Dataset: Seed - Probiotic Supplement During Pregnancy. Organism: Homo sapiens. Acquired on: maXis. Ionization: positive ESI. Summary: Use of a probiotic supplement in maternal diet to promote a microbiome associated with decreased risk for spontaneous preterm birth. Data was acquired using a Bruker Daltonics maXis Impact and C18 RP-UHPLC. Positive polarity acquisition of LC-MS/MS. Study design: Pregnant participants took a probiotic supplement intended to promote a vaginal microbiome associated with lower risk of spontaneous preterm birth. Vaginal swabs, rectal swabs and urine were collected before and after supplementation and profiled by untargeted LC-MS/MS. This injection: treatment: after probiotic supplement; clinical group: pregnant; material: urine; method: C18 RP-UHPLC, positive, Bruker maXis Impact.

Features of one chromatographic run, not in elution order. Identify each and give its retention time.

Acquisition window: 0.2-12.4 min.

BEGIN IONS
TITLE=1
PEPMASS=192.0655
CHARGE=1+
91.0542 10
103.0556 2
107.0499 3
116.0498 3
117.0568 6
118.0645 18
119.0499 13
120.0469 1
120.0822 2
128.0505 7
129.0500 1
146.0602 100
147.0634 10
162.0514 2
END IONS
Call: Level 2: 5-hydroxyindole-3-acetic acid | C10H9NO3 | [M+H]+ | c12ccc(O)cc1c(CC(=O)O)c[nH]2. Class: Organoheterocyclic compounds / Indoles and derivatives. Retention 1.54 min.

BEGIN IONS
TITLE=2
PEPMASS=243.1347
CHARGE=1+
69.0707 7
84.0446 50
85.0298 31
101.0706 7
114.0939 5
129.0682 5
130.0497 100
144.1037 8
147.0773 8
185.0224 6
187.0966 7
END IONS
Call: Likely formula C11H18N2O4 ([M+H]+, ion C11H19N2O4+). Class: Carboxylic acids and derivatives. (p = 0.97). Retention 2.01 min.
Structure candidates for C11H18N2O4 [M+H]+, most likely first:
- 5-amino-2-(hex-2-enoylamino)-5-oxopentanoic acid, CCCC=CC(=O)NC(CCC(N)=O)C(=O)O (in silico), p=0.19
- something else, p=0.81

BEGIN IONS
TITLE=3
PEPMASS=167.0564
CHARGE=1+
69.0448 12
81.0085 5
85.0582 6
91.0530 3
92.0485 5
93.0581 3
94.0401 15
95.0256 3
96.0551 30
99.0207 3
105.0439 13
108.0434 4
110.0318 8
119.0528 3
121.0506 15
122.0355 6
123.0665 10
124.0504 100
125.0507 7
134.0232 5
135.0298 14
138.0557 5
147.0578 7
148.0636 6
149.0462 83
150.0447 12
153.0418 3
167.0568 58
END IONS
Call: Peaks explained: 149.0462 C6H5N4O+, 124.0504 C5H6N3O+, 96.0551 C4H6N3+. Likely formula C6H6N4O2 ([M+H]+, ion C6H7N4O2+). Class: Imidazopyrimidines. (p = 0.98). Retention 0.45 min.
Structure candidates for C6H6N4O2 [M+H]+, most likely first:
- 3-Methylxanthine, Cn1c(=O)[nH]c(=O)c2[nH]cnc21, p=0.28
- 2-methoxy-1,7-dihydropurin-6-one, COc1nc2nc[nH]c2c(=O)[nH]1, p=0.05
- 1-Methylxanthine, Cn1c(=O)[nH]c2nc[nH]c2c1=O, p=0.03
- something else, p=0.64

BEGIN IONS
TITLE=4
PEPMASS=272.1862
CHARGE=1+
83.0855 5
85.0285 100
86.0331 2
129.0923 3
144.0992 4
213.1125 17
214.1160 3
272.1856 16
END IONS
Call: Fragments: 213.1125 C11H17O4+, 85.0285 C4H5O2+. Ion formula C14H26NO4+; adduct and structure open. Class: Fatty Acyls. (p = 1.00). Retention 3.06 min.

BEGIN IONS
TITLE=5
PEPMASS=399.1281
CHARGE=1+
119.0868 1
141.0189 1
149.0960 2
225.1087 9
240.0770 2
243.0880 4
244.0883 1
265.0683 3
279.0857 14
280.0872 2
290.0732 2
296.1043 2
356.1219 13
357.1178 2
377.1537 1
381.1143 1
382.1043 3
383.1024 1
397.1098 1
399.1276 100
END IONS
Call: Fragment formulas: 356.1219 C16H19N3NaO5+, 265.0683 C11H14NaO6+. Tentative: Riboflavin (C17H20N4O6, [M+Na]+), Cc1cc2nc3c(=O)[nH]c(=O)nc-3n(CC(O)C(O)C(O)CO)c2cc1C, or a close isomer. Retention 2.82 min.

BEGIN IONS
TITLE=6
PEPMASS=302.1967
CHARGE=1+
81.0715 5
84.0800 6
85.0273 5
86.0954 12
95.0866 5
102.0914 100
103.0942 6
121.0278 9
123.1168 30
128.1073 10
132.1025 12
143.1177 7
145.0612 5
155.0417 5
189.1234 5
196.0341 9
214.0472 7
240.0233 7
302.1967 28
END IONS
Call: Ion formula C15H28NO5+; adduct and structure open. (p = 0.94). Retention 0.92 min.
Structure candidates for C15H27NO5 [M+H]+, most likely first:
- CC1(C)CC(OC(=O)CCC(=O)O)CC(C)(C)N1CCO, p=0.15
- something else, p=0.85

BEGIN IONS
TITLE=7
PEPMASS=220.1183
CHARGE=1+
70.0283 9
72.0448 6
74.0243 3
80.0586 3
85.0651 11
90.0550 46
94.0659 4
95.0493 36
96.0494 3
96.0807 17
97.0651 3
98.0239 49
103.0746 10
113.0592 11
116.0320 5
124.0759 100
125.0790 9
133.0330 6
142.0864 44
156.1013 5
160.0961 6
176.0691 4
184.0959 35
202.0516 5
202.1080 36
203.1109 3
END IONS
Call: The precursor loses H2O (water) to 202.1080. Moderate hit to pantothenic acid, CC(C)(CO)C(O)C(=O)NCCC(=O)O; C9H17NO5 as [M+H]+. The formula is firmer than the structure. Belongs to Organic oxygen compounds > Organooxygen compounds. Retention 0.64 min.

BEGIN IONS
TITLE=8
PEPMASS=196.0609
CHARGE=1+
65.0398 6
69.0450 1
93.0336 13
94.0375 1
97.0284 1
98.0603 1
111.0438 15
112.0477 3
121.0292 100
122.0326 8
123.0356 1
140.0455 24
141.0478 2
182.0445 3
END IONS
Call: Fragments: 121.0292 C7H5O2+, 111.0438 C6H7O2+. Ion formula C9H10NO4+; adduct and structure open. (p = 1.00). Retention 0.91 min.

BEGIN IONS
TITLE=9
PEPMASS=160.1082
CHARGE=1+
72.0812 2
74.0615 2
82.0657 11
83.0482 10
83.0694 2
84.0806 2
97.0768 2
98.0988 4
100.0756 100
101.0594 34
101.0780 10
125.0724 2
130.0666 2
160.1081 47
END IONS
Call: Fragment formulas: 101.0594 C5H9O2+, 100.0756 C5H10NO+. Likely formula C6H13N3O2 ([M+H]+, ion C6H14N3O2+). (p = 0.99). Retention 0.32 min.
Structure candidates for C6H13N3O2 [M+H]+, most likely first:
- delta-guanidinovaleric acid, N=C(N)NCCCCC(=O)O, p=0.50
- something else, p=0.50

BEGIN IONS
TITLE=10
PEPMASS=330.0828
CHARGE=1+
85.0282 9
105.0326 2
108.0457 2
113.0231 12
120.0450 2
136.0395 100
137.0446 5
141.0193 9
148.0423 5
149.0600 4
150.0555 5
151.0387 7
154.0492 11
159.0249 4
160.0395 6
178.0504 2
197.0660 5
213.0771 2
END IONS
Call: Peaks explained: 136.0395 C7H6NO2+, 113.0231 C5H5O3+. Likely formula C13H15NO9 ([M+H]+, ion C13H16NO9+). Class: Organooxygen compounds. (p = 0.97). Retention 0.89 min.

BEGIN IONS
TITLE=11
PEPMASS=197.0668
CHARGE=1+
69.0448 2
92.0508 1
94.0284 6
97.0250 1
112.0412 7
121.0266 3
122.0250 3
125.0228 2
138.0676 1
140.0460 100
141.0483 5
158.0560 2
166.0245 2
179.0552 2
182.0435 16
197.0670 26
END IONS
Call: Main product ions: 140.0460 C5H6N3O2+, 94.0284 C5H4NO+. Likely formula C7H8N4O3 ([M+H]+, ion C7H9N4O3+). (p = 0.97). Retention 0.88 min.
Structure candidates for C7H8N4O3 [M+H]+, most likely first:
- 1,7-dimethyluric acid, Cn1c(=O)[nH]c2[nH]c(=O)n(C)c2c1=O, p=0.45
- COc1nc2[nH]c(O)nc2c(=O)n1C (in silico), p=0.05
- 1,9-dimethyluric acid, Cn1c(=O)[nH]c2c([nH]c(=O)n2C)c1=O, p=0.04
- something else, p=0.46

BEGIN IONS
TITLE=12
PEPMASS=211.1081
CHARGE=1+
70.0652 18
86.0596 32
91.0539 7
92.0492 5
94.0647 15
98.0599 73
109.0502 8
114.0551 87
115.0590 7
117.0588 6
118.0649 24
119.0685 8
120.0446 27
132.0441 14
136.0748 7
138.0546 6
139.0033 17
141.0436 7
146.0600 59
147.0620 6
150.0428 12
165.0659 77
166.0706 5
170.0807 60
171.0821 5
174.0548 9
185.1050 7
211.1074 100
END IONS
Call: Assigned ions: 165.0659 C8H9N2O2+, 114.0551 C5H8NO2+, 98.0599 C5H8NO+. Best ion formula, uncertain: C10H15N2O3+. (p = 0.79). Retention 0.51 min.

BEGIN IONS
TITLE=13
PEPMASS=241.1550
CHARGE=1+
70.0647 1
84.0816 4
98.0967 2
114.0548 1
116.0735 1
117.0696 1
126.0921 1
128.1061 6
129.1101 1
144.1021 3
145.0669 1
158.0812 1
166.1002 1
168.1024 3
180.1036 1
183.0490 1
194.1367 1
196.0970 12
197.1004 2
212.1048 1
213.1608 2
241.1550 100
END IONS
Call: Fragments: 196.0970 C10H14NO3+, 128.1061 C7H14NO+. Ion formula C12H21N2O3+; adduct and structure open. (p = 0.95). Retention 0.36 min.

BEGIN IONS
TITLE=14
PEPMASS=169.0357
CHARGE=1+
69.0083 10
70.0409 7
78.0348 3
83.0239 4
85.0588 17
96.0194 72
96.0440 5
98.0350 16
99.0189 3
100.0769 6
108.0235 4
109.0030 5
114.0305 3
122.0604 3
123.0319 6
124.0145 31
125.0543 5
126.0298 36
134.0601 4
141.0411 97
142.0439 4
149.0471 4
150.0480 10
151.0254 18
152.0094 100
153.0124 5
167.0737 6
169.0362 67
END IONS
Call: The precursor loses H2O (water) to 151.0254, CO (carbon monoxide) to 141.0411. C5H4N4O3, [M+H]+: Uric acid or an isomer (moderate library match). O=c1[nH]c(=O)c2[nH]c(=O)[nH]c2[nH]1. Retention 0.29 min.

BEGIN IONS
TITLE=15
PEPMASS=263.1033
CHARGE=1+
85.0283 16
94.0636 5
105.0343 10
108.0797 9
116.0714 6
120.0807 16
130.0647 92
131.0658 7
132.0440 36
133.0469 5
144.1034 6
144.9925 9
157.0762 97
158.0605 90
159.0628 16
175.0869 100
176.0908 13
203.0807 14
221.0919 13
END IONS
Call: Fragment formulas: 175.0869 C10H11N2O+, 157.0762 C10H9N2+, 130.0647 C9H8N+. Likely formula C13H14N2O4 ([M+H]+, ion C13H15N2O4+). (p = 0.97). Retention 2.36 min.
Structure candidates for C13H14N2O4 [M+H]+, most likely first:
- 2-acetamido-3-(2-oxo-1,3-dihydroindol-3-yl)propanoic acid, CC(=O)NC(CC1C(=O)Nc2ccccc21)C(=O)O, p=0.30
- CC(=O)N1C(C(=O)O)CC2(O)c3ccccc3NC12, p=0.15
- something else, p=0.55

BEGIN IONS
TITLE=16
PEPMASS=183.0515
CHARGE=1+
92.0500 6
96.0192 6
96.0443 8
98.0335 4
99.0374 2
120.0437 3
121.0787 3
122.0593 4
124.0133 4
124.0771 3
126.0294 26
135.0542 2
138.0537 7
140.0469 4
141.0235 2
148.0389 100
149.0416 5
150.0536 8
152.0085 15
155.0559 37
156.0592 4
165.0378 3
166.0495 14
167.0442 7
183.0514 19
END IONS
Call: Main product ions: 155.0559 C5H7N4O2+, 126.0294 C4H4N3O2+, 124.0133 C4H2N3O2+, 96.0443 C5H6NO+, 96.0192 C3H2N3O+. Likely formula C6H6N4O3 ([M+H]+, ion C6H7N4O3+). (p = 0.98). Retention 0.42 min.
Structure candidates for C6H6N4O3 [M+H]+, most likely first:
- 1-methyluric acid, Cn1c(=O)[nH]c2[nH]c(=O)[nH]c2c1=O, p=0.42
- 3-methyl-4,9-dihydropurine-2,6,8-trione, CN1C(=O)NC(=O)C2=NC(=O)NC21, p=0.28
- CN1C(=O)NC(=N)C(=NC=O)C1=O, p=0.07
- 2-methoxy-7,9-dihydro-1H-purine-6,8-dione, COc1nc2[nH]c(=O)[nH]c2c(=O)[nH]1, p=0.03
- something else, p=0.20

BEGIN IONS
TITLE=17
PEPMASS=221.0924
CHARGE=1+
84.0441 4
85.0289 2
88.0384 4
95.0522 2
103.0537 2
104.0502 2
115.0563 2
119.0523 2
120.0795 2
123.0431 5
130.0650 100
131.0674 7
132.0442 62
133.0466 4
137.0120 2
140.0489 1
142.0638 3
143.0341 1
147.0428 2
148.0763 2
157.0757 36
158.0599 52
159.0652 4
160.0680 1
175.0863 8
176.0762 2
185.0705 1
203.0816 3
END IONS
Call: Assigned ions: 175.0863 C10H11N2O+, 158.0599 C10H8NO+, 157.0757 C10H9N2+, 132.0442 C8H6NO+, 130.0650 C9H8N+, 123.0431 C7H7O2+. Likely formula C11H12N2O3 ([M+H]+, ion C11H13N2O3+). Class: Indoles and derivatives. (p = 0.98). Retention 0.40 min.
Structure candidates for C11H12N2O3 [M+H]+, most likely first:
- Oxindolylalanine, NC(CC1C(=O)Nc2ccccc21)C(=O)O, p=0.39
- 2-amino-3-(3-hydroxyindol-3-yl)propanoic acid, NC(CC1(O)C=Nc2ccccc21)C(=O)O, p=0.05
- 2-(3-amino-2-oxo-3,4-dihydro-1H-quinolin-4-yl)acetic acid, NC1C(=O)Nc2ccccc2C1CC(=O)O, p=0.04
- NC1CC2(O)C(O)c3ccccc3N2C1=O (in silico), p=0.03
- something else, p=0.49

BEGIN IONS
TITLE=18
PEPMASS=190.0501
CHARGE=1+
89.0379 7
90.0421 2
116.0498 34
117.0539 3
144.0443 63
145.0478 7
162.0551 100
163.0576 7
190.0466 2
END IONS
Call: Losses: CO (carbon monoxide) to 162.0551, CH2O2 (formic acid (or H2O + CO)) to 144.0443. [M+H]+, C10H7NO3, O=C(O)c1cc(O)c2ccccc2n1, Kynurenic acid [level 2] The spectrum does not separate it from 1-oxo-1,2-dihydroisoquinoline-3-carboxylic acid (O=C(O)c1cc2ccccc2c(=O)[nH]1). Class: Organoheterocyclic compounds / Quinolines and derivatives. Retention 1.40 min.

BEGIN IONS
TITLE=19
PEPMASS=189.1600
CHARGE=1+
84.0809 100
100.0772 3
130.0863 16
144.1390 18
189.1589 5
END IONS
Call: Assigned ions: 144.1390 C8H18NO+, 130.0863 C6H12NO2+, 84.0809 C5H10N+. Ion formula C9H21N2O2+; adduct and structure open. (p = 1.00). Retention 0.21 min.

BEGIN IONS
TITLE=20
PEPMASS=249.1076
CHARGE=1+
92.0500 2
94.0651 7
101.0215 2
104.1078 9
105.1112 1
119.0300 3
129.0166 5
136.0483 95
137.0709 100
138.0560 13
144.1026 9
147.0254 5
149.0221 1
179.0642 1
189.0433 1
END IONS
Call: Ion formula C8H14N6NaO2+; adduct and structure open. Another ion of the same compound would help confirm this. (p = 0.97). Retention 0.24 min.
